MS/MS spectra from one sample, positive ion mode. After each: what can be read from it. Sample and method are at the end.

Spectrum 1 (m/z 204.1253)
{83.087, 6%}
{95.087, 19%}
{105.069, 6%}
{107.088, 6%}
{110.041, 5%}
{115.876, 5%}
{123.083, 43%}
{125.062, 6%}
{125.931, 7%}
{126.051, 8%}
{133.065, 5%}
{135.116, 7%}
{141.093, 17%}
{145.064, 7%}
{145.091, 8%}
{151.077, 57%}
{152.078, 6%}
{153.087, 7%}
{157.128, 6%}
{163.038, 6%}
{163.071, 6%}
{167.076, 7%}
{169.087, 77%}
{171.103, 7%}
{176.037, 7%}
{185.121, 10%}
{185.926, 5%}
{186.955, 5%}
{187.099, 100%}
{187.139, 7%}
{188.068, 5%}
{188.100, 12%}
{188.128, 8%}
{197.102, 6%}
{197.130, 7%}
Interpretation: Ion C9H18NO4+, likely [M+NH4]+ of C9H14O4; structure open. RT = 129 s

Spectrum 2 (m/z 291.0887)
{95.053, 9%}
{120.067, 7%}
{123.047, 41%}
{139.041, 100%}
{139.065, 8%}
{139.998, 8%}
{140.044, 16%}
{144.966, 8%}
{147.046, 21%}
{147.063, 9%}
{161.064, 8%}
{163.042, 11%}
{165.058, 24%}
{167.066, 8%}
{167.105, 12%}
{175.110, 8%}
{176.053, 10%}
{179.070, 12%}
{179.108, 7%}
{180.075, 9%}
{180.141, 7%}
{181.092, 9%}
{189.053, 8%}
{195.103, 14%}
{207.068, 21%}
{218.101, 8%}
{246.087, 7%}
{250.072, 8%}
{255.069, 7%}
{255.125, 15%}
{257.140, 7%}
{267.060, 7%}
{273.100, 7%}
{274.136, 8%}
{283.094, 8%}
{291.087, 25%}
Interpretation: The ion is C15H15O6+. Class: Flavonoids. RT = 116 s.
Possible structures for C15H14O6 [M+H]+ (probability): epicatechin, Oc1cc(O)c2c(c1)OC(c1ccc(O)c(O)c1)C(O)C2 0.24; 3`,4,4`,5,7-Pentahydroxyflavan, Oc1cc(O)c2c(c1)OC(c1ccc(O)c(O)c1)CC2O 0.06; 2-(2,3-dihydroxyphenyl)-3,4-dihydro-2H-chromene-3,5,7-triol, Oc1cc(O)c2c(c1)OC(c1cccc(O)c1O)C(O)C2 0.05; not listed 0.65

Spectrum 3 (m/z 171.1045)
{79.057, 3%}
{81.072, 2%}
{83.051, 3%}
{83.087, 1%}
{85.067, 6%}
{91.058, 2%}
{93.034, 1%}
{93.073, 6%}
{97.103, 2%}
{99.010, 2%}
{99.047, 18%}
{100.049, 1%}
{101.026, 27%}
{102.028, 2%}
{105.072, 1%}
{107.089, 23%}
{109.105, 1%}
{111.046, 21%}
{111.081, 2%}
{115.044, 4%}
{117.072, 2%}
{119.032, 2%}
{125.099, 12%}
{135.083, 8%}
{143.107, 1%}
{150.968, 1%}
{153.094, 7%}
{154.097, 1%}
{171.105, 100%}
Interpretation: Ion C9H15O3+, likely [M+H]+ of C9H14O3; structure open. RT = 241 s

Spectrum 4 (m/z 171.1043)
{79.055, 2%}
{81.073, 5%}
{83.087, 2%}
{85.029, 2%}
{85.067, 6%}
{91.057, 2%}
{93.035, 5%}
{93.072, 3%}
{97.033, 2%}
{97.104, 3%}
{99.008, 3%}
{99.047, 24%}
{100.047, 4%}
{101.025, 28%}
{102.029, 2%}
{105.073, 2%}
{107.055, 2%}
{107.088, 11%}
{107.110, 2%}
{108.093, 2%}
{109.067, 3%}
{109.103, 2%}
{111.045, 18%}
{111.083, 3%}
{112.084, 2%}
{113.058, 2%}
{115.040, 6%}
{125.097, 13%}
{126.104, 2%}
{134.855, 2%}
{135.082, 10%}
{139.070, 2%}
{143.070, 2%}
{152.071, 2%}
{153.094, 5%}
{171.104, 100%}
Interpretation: Ion C9H15O3+, likely [M+H]+ of C9H14O3; structure open. RT = 242 s

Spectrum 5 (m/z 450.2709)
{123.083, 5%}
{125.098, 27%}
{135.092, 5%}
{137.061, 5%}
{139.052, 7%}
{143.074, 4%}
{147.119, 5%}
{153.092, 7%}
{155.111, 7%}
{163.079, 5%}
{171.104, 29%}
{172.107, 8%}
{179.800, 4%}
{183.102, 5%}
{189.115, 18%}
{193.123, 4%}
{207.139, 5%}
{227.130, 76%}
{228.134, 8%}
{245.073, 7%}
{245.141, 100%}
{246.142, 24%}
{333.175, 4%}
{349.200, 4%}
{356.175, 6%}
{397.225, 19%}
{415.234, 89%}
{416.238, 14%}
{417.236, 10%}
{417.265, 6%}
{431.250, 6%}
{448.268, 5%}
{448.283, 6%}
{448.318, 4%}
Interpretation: Best ion formula, uncertain: C21H40NO9+. RT = 258 s

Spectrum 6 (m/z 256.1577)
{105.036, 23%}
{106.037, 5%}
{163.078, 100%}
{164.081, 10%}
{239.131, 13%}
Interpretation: Ion C13H22NO4+, likely [M+NH4]+ of C13H18O4; structure open. Class: Benzene and substituted derivatives. RT = 240 s.
Possible structures for C13H18O4 [M+NH4]+ (probability): 1-(1-hydroxypropan-2-yloxy)propan-2-yl benzoate, CC(CO)OCC(C)OC(=O)c1ccccc1 0.13; 1-(2-hydroxypropoxy)propan-2-yl benzoate, CC(O)COCC(C)OC(=O)c1ccccc1 0.10; 2-(2-hydroxypropoxy)propyl benzoate, CC(O)COC(C)COC(=O)c1ccccc1 0.08; 2-(1-hydroxypropan-2-yloxy)propyl benzoate, CC(CO)OC(C)COC(=O)c1ccccc1 0.05; not listed 0.64

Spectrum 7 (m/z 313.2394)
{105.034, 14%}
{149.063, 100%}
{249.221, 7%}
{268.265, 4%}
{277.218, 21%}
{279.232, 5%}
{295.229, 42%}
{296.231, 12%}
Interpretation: Ion C18H33O4+, likely [M+H]+ of C18H32O4; structure open. RT = 318 s

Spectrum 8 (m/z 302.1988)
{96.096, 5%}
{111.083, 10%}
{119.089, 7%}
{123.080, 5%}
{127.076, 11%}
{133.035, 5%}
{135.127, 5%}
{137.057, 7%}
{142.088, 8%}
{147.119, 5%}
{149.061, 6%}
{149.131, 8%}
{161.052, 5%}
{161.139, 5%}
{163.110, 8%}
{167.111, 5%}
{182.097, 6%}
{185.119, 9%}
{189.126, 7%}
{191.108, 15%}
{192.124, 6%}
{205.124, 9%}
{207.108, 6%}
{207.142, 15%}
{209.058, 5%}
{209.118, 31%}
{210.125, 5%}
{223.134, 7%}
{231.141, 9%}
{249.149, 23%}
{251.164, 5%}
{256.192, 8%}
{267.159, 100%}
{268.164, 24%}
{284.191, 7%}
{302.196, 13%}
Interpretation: Ion C15H28NO5+, likely [M+NH4]+ of C15H24O5; structure open. RT = 188 s

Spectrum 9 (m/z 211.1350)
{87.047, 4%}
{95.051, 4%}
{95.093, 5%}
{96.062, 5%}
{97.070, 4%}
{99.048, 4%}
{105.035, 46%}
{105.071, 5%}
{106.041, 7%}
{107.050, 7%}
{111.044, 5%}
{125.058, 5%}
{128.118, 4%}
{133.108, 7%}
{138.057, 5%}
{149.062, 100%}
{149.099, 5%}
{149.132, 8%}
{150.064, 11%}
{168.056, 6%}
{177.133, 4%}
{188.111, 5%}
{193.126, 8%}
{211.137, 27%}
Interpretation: Ion C12H19O3+, likely [M+H]+ of C12H18O3; structure open. RT = 266 s

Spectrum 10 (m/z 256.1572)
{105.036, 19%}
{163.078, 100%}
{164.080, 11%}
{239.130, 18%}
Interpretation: Ion C13H22NO4+, likely [M+NH4]+ of C13H18O4; structure open. Class: Benzene and substituted derivatives. RT = 241 s.
Possible structures for C13H18O4 [M+NH4]+ (probability): 1-(2-hydroxypropoxy)propan-2-yl benzoate, CC(O)COCC(C)OC(=O)c1ccccc1 0.28; 1-(1-hydroxypropan-2-yloxy)propan-2-yl benzoate, CC(CO)OCC(C)OC(=O)c1ccccc1 0.09; 2-(2-hydroxypropoxy)propyl benzoate, CC(O)COC(C)COC(=O)c1ccccc1 0.07; 2-(1-hydroxypropan-2-yloxy)propyl benzoate, CC(CO)OC(C)COC(=O)c1ccccc1 0.03; not listed 0.53

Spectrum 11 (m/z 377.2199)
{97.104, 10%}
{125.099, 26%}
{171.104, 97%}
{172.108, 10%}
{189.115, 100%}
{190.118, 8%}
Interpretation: The ion is C18H33O8+. Class: Fatty Acyls. RT = 184 s

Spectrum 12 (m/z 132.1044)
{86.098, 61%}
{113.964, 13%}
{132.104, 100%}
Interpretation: Ion C6H14NO2+, likely [M+H]+ of C6H13NO2; structure open. Class: Carboxylic acids and derivatives. RT = 232 s.
Possible structures for C6H13NO2 [M+H]+ (probability): Leucine, CC(C)CC(N)C(=O)O 0.25; Isoleucine, CCC(C)C(N)C(=O)O 0.11; not listed 0.64

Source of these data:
Species: Homo sapiens
Acquired on: maXis
Preparation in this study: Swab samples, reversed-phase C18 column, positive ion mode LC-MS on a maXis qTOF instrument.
Material: skin swab, navel
Method: C18 column, positive mode, maXis
Dataset: Surferbiome Morocco
Tags: surferbiome, americangut
